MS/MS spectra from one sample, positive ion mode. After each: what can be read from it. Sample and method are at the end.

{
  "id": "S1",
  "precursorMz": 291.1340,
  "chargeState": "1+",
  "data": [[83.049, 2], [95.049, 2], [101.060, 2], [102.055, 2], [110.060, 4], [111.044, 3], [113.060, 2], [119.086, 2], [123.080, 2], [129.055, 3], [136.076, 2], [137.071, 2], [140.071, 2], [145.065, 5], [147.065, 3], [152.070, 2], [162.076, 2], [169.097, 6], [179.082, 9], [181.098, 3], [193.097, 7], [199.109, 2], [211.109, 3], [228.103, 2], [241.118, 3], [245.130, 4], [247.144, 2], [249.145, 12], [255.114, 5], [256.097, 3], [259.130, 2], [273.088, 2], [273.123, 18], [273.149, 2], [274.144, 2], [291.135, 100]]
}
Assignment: The ion is C15H19N2O4+. tR 114 s.
Assigned peaks: 291.135 C15H19N2O4+ (precursor); 273.123 C15H17N2O3+ loss of H2O; 256.097 C15H14NO3+ loss of H2O + NH3; 255.114 C15H15N2O2+ loss of 2 H2O; 247.144 C14H19N2O2+ loss of CO2; 241.118 C11H17N2O4+ loss of C4H2; 199.109 C9H15N2O3+ loss of C6H4O; 193.097 C10H13N2O2+ loss of C5H6O2; 181.098 C9H13N2O2+; 179.082 C9H11N2O2+; 169.097 C8H13N2O2+; 162.076 C6H12NO4+; 152.070 C8H10NO2+; 147.065 C6H11O4+; 145.065 C10H9O+; 140.071 C7H10NO2+; 137.071 C7H9N2O+; 136.076 C8H10NO+; 129.055 C6H9O3+; 123.080 C8H11O+; 119.086 C9H11+; 113.060 C6H9O2+; 111.044 C6H7O2+; 110.060 C6H8NO+; 102.055 C4H8NO2+; 101.060 C5H9O2+; 95.049 C6H7O+; 83.049 C5H7O+

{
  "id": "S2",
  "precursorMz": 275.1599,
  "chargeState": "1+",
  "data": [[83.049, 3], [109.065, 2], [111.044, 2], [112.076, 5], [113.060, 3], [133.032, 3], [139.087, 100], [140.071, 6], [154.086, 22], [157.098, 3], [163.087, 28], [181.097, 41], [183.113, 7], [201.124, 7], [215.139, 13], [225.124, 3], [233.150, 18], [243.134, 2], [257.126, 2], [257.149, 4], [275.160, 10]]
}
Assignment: The ion is C12H23N2O5+. tR 117 s.
Assigned peaks: 275.160 C12H23N2O5+ (precursor); 233.150 C10H21N2O4+ loss of C2H2O; 215.139 C10H19N2O3+ loss of C2H4O2; 201.124 C9H17N2O3+ loss of C3H6O2; 183.113 C9H15N2O2+ loss of C3H8O3; 181.097 C9H13N2O2+ loss of C3H10O3; 163.087 C9H11N2O+; 154.086 C8H12NO2+; 140.071 C7H10NO2+; 139.087 C7H11N2O+; 112.076 C6H10NO+

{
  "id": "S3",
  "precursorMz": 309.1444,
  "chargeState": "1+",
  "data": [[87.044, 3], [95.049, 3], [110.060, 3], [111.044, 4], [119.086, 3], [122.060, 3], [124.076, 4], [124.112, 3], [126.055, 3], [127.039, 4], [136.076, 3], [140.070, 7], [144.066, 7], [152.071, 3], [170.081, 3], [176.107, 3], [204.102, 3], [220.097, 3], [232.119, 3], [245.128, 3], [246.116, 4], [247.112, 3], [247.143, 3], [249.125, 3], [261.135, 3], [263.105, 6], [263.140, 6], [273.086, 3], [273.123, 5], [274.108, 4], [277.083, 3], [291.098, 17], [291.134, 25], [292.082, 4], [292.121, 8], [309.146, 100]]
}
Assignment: The ion is C15H21N2O5+. tR 115 s.
Assigned peaks: 309.146 C15H21N2O5+ (precursor); 291.134 C15H19N2O4+ loss of H2O; 274.108 C15H16NO4+ loss of H2O + NH3; 273.123 C15H17N2O3+ loss of 2 H2O; 247.143 C14H19N2O2+ loss of CH2O3; 245.128 C14H17N2O2+ loss of CH2O2 + H2O; 232.119 C10H18NO5+ loss of C5H3N; 220.097 C12H14NO3+ loss of C3H7NO2; 204.102 C12H14NO2+; 176.107 C11H14NO+; 170.081 C8H12NO3+; 152.071 C8H10NO2+; 144.066 C6H10NO3+; 140.070 C7H10NO2+; 136.076 C8H10NO+; 127.039 C6H7O3+; 126.055 C6H8NO2+; 124.112 C8H14N+; 124.076 C7H10NO+; 122.060 C7H8NO+; 119.086 C9H11+; 111.044 C6H7O2+; 110.060 C6H8NO+; 95.049 C6H7O+; 87.044 C4H7O2+

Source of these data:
Source given for the study: environmental samples
Acquired on: Q Exactive
Study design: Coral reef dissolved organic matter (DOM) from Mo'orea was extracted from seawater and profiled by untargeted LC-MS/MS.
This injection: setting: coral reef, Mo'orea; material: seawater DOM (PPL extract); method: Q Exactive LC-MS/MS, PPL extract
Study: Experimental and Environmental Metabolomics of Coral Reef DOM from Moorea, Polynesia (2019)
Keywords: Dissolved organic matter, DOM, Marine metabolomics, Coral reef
